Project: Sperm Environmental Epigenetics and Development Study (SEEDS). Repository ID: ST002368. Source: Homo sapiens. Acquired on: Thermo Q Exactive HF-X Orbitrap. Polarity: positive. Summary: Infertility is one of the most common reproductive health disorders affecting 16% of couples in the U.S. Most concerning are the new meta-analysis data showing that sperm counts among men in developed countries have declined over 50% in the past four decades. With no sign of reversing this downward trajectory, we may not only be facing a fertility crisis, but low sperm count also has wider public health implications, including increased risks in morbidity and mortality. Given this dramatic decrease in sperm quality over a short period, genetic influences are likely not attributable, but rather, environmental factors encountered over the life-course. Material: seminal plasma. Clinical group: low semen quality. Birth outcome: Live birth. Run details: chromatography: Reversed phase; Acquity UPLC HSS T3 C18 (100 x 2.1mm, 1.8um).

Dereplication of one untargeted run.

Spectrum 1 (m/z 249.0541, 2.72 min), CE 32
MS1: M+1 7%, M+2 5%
76.039[3%]
88.039[5%] <C3H6NO2+>
100.022[18%] <C4H6NS+>
116.017[10%] <C4H6NOS+>
144.011[7%] <C5H6NO2S+>
146.027[20%] <C5H8NO2S+>
157.043[4%] <C6H9N2OS+>
162.022[13%] <C5H8NO3S+>
203.049[100%] <C7H11N2O3S+>
234.952[4%]
249.054[14%] <C8H13N2O5S+ precursor>
ID: C8H13N2O5S+; most likely C8H12N2O5S as [M+H]+. No structure assigned. Class: Carboxylic acids and derivatives.
Structure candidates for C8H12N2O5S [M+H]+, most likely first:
  O=C(O)CNC(=O)C1CSCC(C(=O)O)N1 (in silico) 0.08
  CC1(C(=O)O)NC(C(=O)NCC(=O)O)CS1 (in silico) 0.07
  something else 0.85

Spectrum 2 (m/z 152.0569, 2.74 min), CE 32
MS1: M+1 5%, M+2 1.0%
109.051[1%] <C4H5N4+>
110.035[3%] <C4H4N3O+>
135.030[12%] <C5H3N4O+>
152.057[100%] <C5H6N5O+ precursor>
ID: Ion formula C5H6N5O+; adduct and structure open. Class: Imidazopyrimidines.

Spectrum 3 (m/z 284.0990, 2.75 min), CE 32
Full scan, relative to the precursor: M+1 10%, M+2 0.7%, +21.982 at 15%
152.057[100%] <C5H6N5O+>
ID: C10H14N5O5+; most likely C10H13N5O5 as [M+H]+. No structure assigned. Class: Purine nucleosides.
Structure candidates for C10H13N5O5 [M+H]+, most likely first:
  Guanosine, Nc1nc2c(ncn2C2OC(CO)C(O)C2O)c(=O)[nH]1 0.28
  Crotonoside, Nc1nc(O)nc2c1ncn2C1OC(CO)C(O)C1O 0.04
  something else 0.68

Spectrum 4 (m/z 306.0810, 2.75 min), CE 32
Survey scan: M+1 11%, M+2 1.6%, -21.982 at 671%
174.039[100%] <C5H5N5NaO+>
306.081[33%] <C10H13N5NaO5+ precursor>
ID: Ion formula C10H13N5NaO5+; adduct and structure open. This ion alone may not settle the call.

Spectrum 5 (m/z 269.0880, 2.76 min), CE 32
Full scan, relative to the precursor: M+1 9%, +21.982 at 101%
137.046[100%] <C5H5N4O+>
ID: Ion formula C10H13N4O5+; adduct and structure open.
Structure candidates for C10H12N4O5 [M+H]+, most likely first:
  Inosine, O=c1nc[nH]c2c1ncn2C1OC(CO)C(O)C1O 0.16
  Allopurinol riboside, OCC1OC(n2ncc3c(O)ncnc32)C(O)C1O 0.06
  something else 0.78

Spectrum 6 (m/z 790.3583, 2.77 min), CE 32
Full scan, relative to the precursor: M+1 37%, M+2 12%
72.081[39%] <C4H10N+>
83.060[3%]
84.045[19%] <C4H6NO+>
84.081[28%] <C5H10N+>
101.071[20%] <C4H9N2O+>
102.055[6%] <C4H8NO2+>
129.102[100%] <C6H13N2O+>
157.097[7%] <C7H13N2O2+>
181.061[7%] <C8H9N2O3+>
199.072[10%] <C8H11N2O4+>
217.082[5%] <C8H13N2O5+>
222.124[8%] <C11H16N3O2+>
226.119[7%] <C10H16N3O3+>
227.066[63%] <C9H11N2O5+>
228.133[4%]
239.151[36%] <C11H19N4O2+>
240.135[39%] <C11H18N3O3+>
245.070[8%]
256.093[11%] <C10H14N3O5+>
257.161[10%] <C11H21N4O3+>
262.140[24%] <C10H20N3O5+>
272.123[5%]
284.087[9%] <C11H14N3O6+>
285.155[4%] <C11H25O8+>
302.099[23%] <C11H16N3O7+>
337.151[24%]
355.161[24%]
372.188[13%]
373.172[29%]
383.156[10%]
390.199[11%]
401.167[8%]
529.233[6%] <C14H37N6O15+>
546.289[11%]
772.353[7%]
790.359[40%] <C31H52N9O15+ precursor>
ID: C31H52N9O15+; most likely C31H51N9O15 as [M+H]+. No structure assigned.

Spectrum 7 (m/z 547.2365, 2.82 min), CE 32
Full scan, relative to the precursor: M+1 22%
55.055[3%]
72.081[68%] <C4H10N+>
84.044[23%] <C4H6NO+>
84.081[3%]
99.056[3%]
101.071[8%] <C4H9N2O+>
102.055[8%] <C4H8NO2+>
110.072[8%] <C5H8N3+>
129.068[3%]
129.102[16%] <C6H13N2O+>
130.050[45%] <C5H8NO3+>
138.091[4%]
145.062[5%]
147.077[100%] <C5H11N2O3+>
156.102[4%] <C8H14NO2+>
173.057[6%] <C7H5N6+>
181.060[8%] <C8H9N2O3+>
199.072[5%] <C8H11N2O4+>
210.087[3%]
226.120[9%] <C10H16N3O3+>
227.065[9%]
229.119[5%]
244.132[4%]
246.145[17%] <C10H20N3O4+>
256.095[6%]
272.127[6%]
284.088[16%] <C11H14N3O6+>
302.100[5%]
337.151[17%]
355.161[66%]
373.172[22%] <C15H25N4O7+>
383.155[15%] <C15H27O11+>
400.183[4%]
401.165[18%]
529.225[9%] <C21H33N6O10+>
547.238[30%] <C21H35N6O11+ precursor>
ID: C21H35N6O11+; most likely C21H34N6O11 as [M+H]+. No structure assigned. Class: Polypeptides.
Structure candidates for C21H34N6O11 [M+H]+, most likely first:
  CC(C)C(NC(=O)CNC(=O)C(CC(=O)O)NC(=O)C(N)CCC(=O)O)C(=O)NC(CCC(N)=O)C(=O)O (in silico) 0.13
  something else 0.87

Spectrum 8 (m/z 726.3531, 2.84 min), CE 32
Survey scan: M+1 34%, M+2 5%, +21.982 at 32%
83.060[4%] <C4H7N2+>
84.046[3%]
86.096[7%] <C5H12N+>
93.044[3%]
95.060[3%]
101.071[4%]
110.072[100%] <C5H8N3+>
115.050[4%]
138.066[9%] <C6H8N3O+>
147.076[6%]
166.062[3%]
171.111[3%]
178.134[32%] <C10H16N3+>
198.088[3%]
201.100[4%]
202.084[4%]
206.129[5%] <C11H16N3O+>
223.156[57%] <C11H19N4O+>
251.150[53%] <C12H19N4O2+>
257.124[4%]
258.107[6%]
290.161[16%] <C14H20N5O2+>
297.156[3%]
302.804[4%]
308.168[4%]
312.129[6%] <C11H22NO9+>
330.142[5%]
365.191[5%]
434.225[3%]
452.226[5%]
476.209[8%]
562.260[4%]
580.280[6%] <C19H38N11O10+>
589.292[3%]
708.352[3%]
726.353[56%] <C29H48N11O11+ precursor>
ID: C29H48N11O11+; most likely C29H47N11O11 as [M+H]+. No structure assigned.
Structure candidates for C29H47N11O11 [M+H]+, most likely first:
  CC(C)CC(NC(=O)C(N)Cc1cnc[nH]1)C(=O)NCC(=O)NCC(=O)NC(CO)C(=O)NC(CCC(N)=O)C(=O)NC(CCC(N)=O)C(=O)O (in silico) 0.11
  something else 0.89
